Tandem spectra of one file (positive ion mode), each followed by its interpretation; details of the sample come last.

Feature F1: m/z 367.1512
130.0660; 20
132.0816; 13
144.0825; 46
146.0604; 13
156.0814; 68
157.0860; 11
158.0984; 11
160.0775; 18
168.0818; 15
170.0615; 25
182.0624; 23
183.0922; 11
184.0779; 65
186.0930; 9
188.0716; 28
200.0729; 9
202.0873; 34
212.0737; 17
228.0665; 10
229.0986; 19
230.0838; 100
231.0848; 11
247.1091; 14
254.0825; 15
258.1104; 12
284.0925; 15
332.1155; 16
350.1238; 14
Composition C17H23N2O7+; not identified further. Confidence 1.00. Eluted at 30 s.
Assigned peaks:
- 130.0660 C9H8N+
- 132.0816 C9H10N+
- 144.0825 C10H10N+
- 146.0604 C9H8NO+
- 156.0814 C11H10N+
- 158.0984 C11H12N+
- 160.0775 C10H10NO+
- 168.0818 C12H10N+
- 170.0615 C11H8NO+
- 182.0624 C12H8NO+
- 183.0922 C12H11N2+
- 184.0779 C12H10NO+
- 186.0930 C12H12NO+
- 188.0716 C11H10NO2+
- 200.0729 C12H10NO2+
- 202.0873 C12H12NO2+
- 229.0986 C13H13N2O2+
- 230.0838 C13H12NO3+
- 247.1091 C13H15N2O3+
- 254.0825 C15H12NO3+
- 284.0925 C16H14NO4+ (CH9NO3 lost)
- 332.1155 C17H18NO6+ (H2O + NH3 lost)
- 350.1238 C17H20NO7+ (NH3 lost)

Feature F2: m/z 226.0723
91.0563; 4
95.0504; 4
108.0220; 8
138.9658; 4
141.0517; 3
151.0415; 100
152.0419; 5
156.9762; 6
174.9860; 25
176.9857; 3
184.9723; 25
Composition C10H12NO5+; not identified further. Class: Carboxylic acids and derivatives. Confidence 0.99. Eluted at 69 s.
Assigned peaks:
- 91.0563 C7H7+
- 151.0415 C8H7O3+ (C2H5NO2 lost)

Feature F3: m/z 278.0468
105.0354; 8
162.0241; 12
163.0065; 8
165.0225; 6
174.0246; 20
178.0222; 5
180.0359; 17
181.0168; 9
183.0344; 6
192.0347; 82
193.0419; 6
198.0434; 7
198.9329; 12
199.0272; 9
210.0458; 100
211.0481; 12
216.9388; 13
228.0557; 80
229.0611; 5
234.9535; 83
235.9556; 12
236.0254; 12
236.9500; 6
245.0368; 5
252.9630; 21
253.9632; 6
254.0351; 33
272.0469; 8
Not annotated. Eluted at 87 s.

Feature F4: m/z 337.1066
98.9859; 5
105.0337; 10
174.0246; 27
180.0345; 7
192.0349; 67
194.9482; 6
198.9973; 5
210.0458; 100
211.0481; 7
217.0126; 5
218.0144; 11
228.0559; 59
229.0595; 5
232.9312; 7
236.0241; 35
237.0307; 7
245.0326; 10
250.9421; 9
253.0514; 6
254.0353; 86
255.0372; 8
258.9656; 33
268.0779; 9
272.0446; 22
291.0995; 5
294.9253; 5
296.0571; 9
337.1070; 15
No annotation. Eluted at 97 s.

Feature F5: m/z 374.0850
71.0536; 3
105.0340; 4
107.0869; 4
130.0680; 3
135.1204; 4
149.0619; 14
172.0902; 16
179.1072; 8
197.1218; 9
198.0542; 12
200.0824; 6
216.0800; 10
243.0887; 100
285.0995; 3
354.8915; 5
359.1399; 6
Ion C16H17NNaO8+, likely [M+Na]+ of C16H17NO8; structure open. Another ion of the same compound would help confirm this. Confidence 0.92. Eluted at 165 s.
Assigned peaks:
- 105.0340 C7H5O+
- 149.0619 C9H9O2+
- 198.0542 C10H9NNaO2+
- 216.0800 C14H11NNa+
- 243.0887 C11H15O6+

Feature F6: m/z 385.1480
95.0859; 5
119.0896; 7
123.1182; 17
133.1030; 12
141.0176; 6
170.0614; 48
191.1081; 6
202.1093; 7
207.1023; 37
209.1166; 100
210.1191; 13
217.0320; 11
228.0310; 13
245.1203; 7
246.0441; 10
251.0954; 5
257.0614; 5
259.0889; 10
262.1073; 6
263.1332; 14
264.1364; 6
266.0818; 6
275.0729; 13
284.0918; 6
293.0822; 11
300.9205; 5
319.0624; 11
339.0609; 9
Ion C16H26NaO9+, likely [M+Na]+ of C16H26O9; structure open. Confidence 0.95. Eluted at 204 s.
Assigned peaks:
- 95.0859 C7H11+
- 123.1182 C9H15+
- 133.1030 C10H13+
- 191.1081 C12H15O2+
- 209.1166 C10H18NaO3+
- 217.0320 C6H10NaO7+
- 245.1203 C15H17O3+
- 251.0954 C13H15O5+
- 275.0729 C9H16NaO8+

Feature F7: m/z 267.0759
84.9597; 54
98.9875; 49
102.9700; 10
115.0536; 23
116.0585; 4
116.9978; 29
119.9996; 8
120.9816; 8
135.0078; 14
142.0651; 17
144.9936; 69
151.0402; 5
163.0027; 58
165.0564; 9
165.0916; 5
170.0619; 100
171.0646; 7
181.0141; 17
Ion C13H12N2NaO3+, likely [M+Na]+ of C13H12N2O3; structure open. Class: Carboxylic acids and derivatives. Confidence 0.92. Eluted at 204 s.
Assigned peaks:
- 151.0402 C8H7O3+
- 165.0564 C9H9O3+
- 170.0619 C11H8NO+ (C2H4NNaO2 lost)
Structure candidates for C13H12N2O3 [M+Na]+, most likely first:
- Indolyl-3-acryloylglycine, O=C(O)CNC(=O)C=Cc1c[nH]c2ccccc12: 0.49
- 2-[3-(1H-indol-2-yl)prop-2-enoylamino]acetic acid, O=C(O)CNC(=O)C=Cc1cc2ccccc2[nH]1: 0.18
- something else: 0.33

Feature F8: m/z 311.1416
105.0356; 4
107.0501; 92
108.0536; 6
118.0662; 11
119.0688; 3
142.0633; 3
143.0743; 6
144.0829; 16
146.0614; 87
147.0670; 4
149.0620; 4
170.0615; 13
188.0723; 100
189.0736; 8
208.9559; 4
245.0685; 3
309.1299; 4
Ion C18H19N2O3+, likely [M+H]+ of C18H18N2O3; structure open. Confidence 0.99. Eluted at 206 s.
Assigned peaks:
- 107.0501 C7H7O+
- 118.0662 C8H8N+
- 144.0829 C10H10N+
- 146.0614 C9H8NO+
- 170.0615 C11H8NO+
- 188.0723 C11H10NO2+
Structure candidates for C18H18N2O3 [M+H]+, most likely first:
- O=C(O)C(Cc1c[nH]c2ccccc12)NCc1ccc(O)cc1: 0.30
- something else: 0.70

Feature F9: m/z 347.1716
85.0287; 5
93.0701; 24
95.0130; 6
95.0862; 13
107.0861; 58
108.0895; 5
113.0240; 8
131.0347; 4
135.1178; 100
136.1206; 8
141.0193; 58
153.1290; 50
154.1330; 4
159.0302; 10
Ion C16H27O8+, likely [M+H]+ of C16H26O8; structure open. Confidence 0.86. Eluted at 213 s.
Assigned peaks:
- 85.0287 C4H5O2+
- 93.0701 C7H9+
- 95.0130 C5H3O2+
- 95.0862 C7H11+
- 107.0861 C8H11+
- 113.0240 C5H5O3+
- 135.1178 C10H15+
- 141.0193 C6H5O4+
- 153.1290 C10H17O+
- 159.0302 C6H7O5+

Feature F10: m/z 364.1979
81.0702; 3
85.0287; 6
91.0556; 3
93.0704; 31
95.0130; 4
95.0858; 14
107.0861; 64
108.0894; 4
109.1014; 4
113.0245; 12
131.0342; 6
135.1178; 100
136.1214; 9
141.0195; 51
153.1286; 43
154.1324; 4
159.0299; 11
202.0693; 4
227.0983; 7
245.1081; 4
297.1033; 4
Ion C16H30NO8+, likely [M+NH4]+ of C16H26O8; structure open. Class: Organooxygen compounds. Confidence 0.97. Eluted at 213 s.
Assigned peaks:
- 85.0287 C4H5O2+
- 93.0704 C7H9+
- 95.0858 C7H11+
- 107.0861 C8H11+
- 113.0245 C5H5O3+
- 131.0342 C5H7O4+
- 135.1178 C10H15+
- 141.0195 C6H5O4+
- 153.1286 C10H17O+
- 159.0299 C6H7O5+

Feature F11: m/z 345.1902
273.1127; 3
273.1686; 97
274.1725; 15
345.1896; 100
Ion C15H30NaO7+, likely [M+Na]+ of C15H30O7; structure open. Confidence 0.96. Eluted at 227 s.
Structure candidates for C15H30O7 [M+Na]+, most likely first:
- CCCCOCCOCCOCCOCCOCCC(=O)O: 0.26
- CC(O)COC(C)COC(C)COC(C)COCCC(=O)O: 0.07
- CC(O)COC(C)COC(C)COC(C)COC(C)C(=O)O (in silico): 0.06
- something else: 0.61

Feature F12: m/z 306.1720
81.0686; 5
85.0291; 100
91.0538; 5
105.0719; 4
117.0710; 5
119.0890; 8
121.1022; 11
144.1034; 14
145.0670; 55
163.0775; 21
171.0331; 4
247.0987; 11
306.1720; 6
Composition C17H24NO4+; not identified further. Confidence 1.00. Eluted at 228 s.
Assigned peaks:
- 81.0686 C6H9+
- 85.0291 C4H5O2+
- 91.0538 C7H7+
- 105.0719 C8H9+
- 117.0710 C9H9+
- 121.1022 C9H13+
- 144.1034 C7H14NO2+
- 145.0670 C10H9O+
- 163.0775 C10H11O2+
- 247.0987 C14H15O4+ (C3H9N lost)
- 306.1720 precursor

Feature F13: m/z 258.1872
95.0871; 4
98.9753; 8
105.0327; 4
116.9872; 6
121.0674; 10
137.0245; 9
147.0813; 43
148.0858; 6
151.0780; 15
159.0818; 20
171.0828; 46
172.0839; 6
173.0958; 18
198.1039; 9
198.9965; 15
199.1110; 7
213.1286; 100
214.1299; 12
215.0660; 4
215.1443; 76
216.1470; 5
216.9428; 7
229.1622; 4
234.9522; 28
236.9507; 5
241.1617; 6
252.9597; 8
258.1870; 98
Composition C17H24NO+; not identified further. Class: Morphinans. Confidence 1.00. Eluted at 236 s.
Assigned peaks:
- 95.0871 C7H11+
- 105.0327 C7H5O+
- 121.0674 C8H9O+
- 147.0813 C10H11O+
- 159.0818 C11H11O+ (C6H13N lost)
- 171.0828 C12H11O+ (C5H13N lost)
- 173.0958 C12H13O+ (C5H11N lost)
- 199.1110 C14H15O+ (C3H9N lost)
- 213.1286 C15H17O+ (C2H7N lost)
- 215.1443 C15H19O+ (C2H5N lost)
- 241.1617 C17H21O+ (NH3 lost)
- 258.1870 precursor

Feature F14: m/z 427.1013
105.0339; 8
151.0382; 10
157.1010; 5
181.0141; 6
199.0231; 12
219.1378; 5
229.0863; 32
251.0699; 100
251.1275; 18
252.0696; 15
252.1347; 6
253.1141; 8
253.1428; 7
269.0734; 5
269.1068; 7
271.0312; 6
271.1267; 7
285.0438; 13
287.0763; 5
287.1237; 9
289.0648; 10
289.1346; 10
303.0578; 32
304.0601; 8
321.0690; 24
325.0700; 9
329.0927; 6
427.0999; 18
Ion C20H20NaO9+, likely [M+Na]+ of C20H20O9; structure open. Confidence 0.92. Eluted at 237 s.
Assigned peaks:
- 105.0339 C7H5O+
- 181.0141 C8H5O5+
- 251.0699 C14H12NaO3+
- 269.1068 C13H17O6+
- 285.0438 C15H9O6+
- 329.0927 C14H17O9+ (C6H3Na lost)
- 427.0999 precursor
Structure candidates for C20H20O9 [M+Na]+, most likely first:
- COc1ccc(C(=O)c2ccccc2)c(OC2OC(C(=O)O)C(O)C(O)C2O)c1 (in silico): 0.15
- something else: 0.85

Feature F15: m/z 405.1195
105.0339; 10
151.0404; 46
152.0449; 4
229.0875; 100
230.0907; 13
Ion C20H21O9+, likely [M+H]+ of C20H20O9; structure open. Confidence 0.99. Eluted at 238 s.
Assigned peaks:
- 105.0339 C7H5O+
- 151.0404 C8H7O3+
- 229.0875 C14H13O3+
Structure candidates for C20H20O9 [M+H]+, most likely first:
- COc1ccc(C(=O)c2ccccc2)c(OC2OC(C(=O)O)C(O)C(O)C2O)c1 (in silico): 0.20
- something else: 0.80

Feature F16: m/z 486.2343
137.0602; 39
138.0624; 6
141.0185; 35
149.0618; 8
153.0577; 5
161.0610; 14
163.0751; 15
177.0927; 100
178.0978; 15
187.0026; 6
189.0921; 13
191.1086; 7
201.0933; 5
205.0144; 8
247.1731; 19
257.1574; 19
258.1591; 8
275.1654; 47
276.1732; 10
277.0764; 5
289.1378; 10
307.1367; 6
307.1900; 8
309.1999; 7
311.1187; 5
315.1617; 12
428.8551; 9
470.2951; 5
Ion C23H36NO10+, likely [M+NH4]+ of C23H32O10; structure open. Confidence 0.94. Eluted at 262 s.
Assigned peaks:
- 137.0602 C8H9O2+
- 141.0185 C6H5O4+
- 149.0618 C9H9O2+
- 161.0610 C10H9O2+
- 163.0751 C10H11O2+
- 177.0927 C11H13O2+
- 189.0921 C12H13O2+
- 191.1086 C12H15O2+
- 201.0933 C13H13O2+
- 247.1731 C16H23O2+
- 257.1574 C17H21O2+
- 275.1654 C17H23O3+
- 307.1367 C20H19O3+
- 307.1900 C18H27O4+

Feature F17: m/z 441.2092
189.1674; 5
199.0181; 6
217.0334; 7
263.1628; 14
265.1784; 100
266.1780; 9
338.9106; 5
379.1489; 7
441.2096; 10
Ion C20H34NaO9+, likely [M+Na]+ of C20H34O9; structure open. Confidence 0.92. Eluted at 280 s.
Assigned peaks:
- 265.1784 C14H26NaO3+
- 441.2096 precursor

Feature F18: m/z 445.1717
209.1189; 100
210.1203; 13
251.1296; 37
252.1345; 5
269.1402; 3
Ion C20H29O11+, likely [M+H]+ of C20H28O11; structure open. Confidence 0.90. Eluted at 286 s.
Assigned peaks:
- 209.1189 C12H17O3+
- 251.1296 C14H19O4+
Structure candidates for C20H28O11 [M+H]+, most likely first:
- CCCCCc1oc(CCC(=O)OC2OC(C(=O)O)C(O)C(O)C2O)c(C(=O)O)c1C (in silico): 0.11
- something else: 0.89

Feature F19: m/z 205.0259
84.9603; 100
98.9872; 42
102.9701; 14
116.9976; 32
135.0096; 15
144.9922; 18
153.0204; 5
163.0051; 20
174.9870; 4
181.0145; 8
Unknown. Eluted at 337 s.

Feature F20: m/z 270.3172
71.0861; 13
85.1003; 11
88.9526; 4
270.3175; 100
Composition C18H40N+; not identified further. Class: Organonitrogen compounds. Confidence 1.00. Eluted at 450 s.
Assigned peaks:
- 71.0861 C5H11+
- 85.1003 C6H13+
- 270.3175 precursor

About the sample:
Sample origin: Homo sapiens
Mass spectrometer: impact
Method: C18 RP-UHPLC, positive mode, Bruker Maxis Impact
Clinical group: type 1 diabetes
Material: Urine
Title: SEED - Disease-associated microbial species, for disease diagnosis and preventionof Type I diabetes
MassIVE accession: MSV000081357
